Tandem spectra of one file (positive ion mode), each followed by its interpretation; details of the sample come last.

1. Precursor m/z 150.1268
103.057 <5>; 106.058 <5>; 107.072 <8>; 108.901 <4>; 118.074 <3>; 119.073 <5>; 120.079 <17> <C8H10N+>; 121.084 <4>; 132.077 <2>; 134.095 <43> <C9H12N+>; 135.104 <100>; 136.105 <11>; 137.103 <6>; 148.109 <6>; 150.127 <10> <C10H16N+ (precursor)>
Call: The ion is C10H16N+. Elutes at 170 s.

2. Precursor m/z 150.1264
91.061 <10>; 93.062 <8>; 94.065 <8> <C6H8N+>; 103.054 <6>; 105.058 <7>; 106.064 <7> <C7H8N+>; 107.070 <5>; 108.086 <8>; 109.085 <8>; 118.060 <7>; 119.071 <7>; 120.080 <26> <C8H10N+>; 121.091 <7>; 131.068 <5>; 134.097 <65> <C9H12N+>; 135.060 <5>; 135.104 <100>; 136.106 <28>; 136.849 <6>; 136.987 <4>; 138.086 <7>; 150.126 <23> <C10H16N+ (precursor)>
Call: The ion is C10H16N+. Class: Pyridines and derivatives. Elutes at 235 s.

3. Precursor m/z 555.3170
107.085 <2>; 177.027 <14> <C4H11NaO4P+>; 195.042 <3>; 233.091 <25>; 238.933 <3>; 251.109 <3>; 255.121 <3>; 256.044 <3>; 287.191 <4>; 287.218 <2>; 289.109 <3>; 289.153 <100>; 290.158 <18>; 291.190 <5>; 292.279 <3>; 307.165 <11>; 308.162 <4>; 317.073 <3>; 375.202 <3>; 463.346 <3>; 495.342 <3>; 552.302 <3>
Call: The ion is C24H54NaO8P2+. Class: Organic phosphoric acids and derivatives. Elutes at 372 s.

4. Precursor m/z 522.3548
104.108 <43> <C5H14NO+>; 105.113 <7>; 145.049 <7> <C6H9O4+>; 163.080 <10>; 173.079 <7> <C8H13O4+>; 175.107 <6>; 184.072 <100> <C5H15NO4P+>; 185.080 <6> <C9H13O4+>; 186.076 <7>; 222.997 <6>; 236.147 <6>; 250.931 <6>; 258.108 <16> <C8H21NO6P+>; 259.024 <6>; 260.124 <6> <C8H23NO6P+>; 324.886 <7>; 355.151 <7>; 356.886 <7>; 361.279 <7>; 361.321 <6>; 485.238 <7>; 522.357 <11> <C26H53NO7P+ (precursor)>
Call: The ion is C26H53NO7P+. Class: Glycerophospholipids. Elutes at 383 s.

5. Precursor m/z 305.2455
91.057 <35>; 93.072 <95>; 95.088 <66>; 105.071 <65> <C8H9+>; 107.087 <76>; 109.102 <35> <C8H13+>; 117.069 <43> <C9H9+>; 119.084 <50> <C9H11+>; 121.100 <36> <C9H13+>; 129.072 <51>; 131.085 <45> <C10H11+>; 133.101 <30> <C10H13+>; 135.080 <34> <C9H11O+>; 135.119 <60>; 143.085 <38> <C11H11+>; 147.116 <100> <C11H15+>; 159.117 <30> <C12H15+>; 161.095 <39> <C11H13O+>; 161.131 <50> <C12H17+>; 175.147 <31> <C13H19+>; 189.129 <28> <C13H17O+>; 199.150 <30>
Call: The ion is C20H33O2+. Elutes at 472 s.

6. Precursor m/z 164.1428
120.076 <15>; 120.110 <6>; 134.096 <37> <C9H12N+>; 135.102 <100>; 146.100 <14>; 148.112 <49> <C10H14N+>; 149.118 <17>; 164.144 <13> <C11H18N+ (precursor)>
Call: C11H18N+; most likely C11H17N as [M+H]+. No structure assigned. Elutes at 507 s.

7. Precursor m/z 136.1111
94.058 <4>; 106.065 <49> <C7H8N+>; 107.073 <17>; 119.065 <5>; 120.082 <67> <C8H10N+>; 121.088 <100>; 122.089 <16>; 134.095 <27>; 136.111 <23> <C9H14N+ (precursor)>
Call: The ion is C9H14N+. Elutes at 540 s.

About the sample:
Organism listed for the study: Scleractinia
Acquired on: maXis
Study design: Scrapings from autonomous reef monitoring structures (ARMS) deployed around Papua New Guinea along a known pH gradient were profiled by LC-MS. The study aims to relate the metabolomes of the reef communities to the pH gradient.
Preparation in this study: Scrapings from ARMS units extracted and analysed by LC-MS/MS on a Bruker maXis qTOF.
Method: maXis qTOF LC-MS
Setting: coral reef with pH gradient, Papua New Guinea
Material: ARMS unit scrapings
Study: Papua New Guinea pH gradient ARMS
Accession: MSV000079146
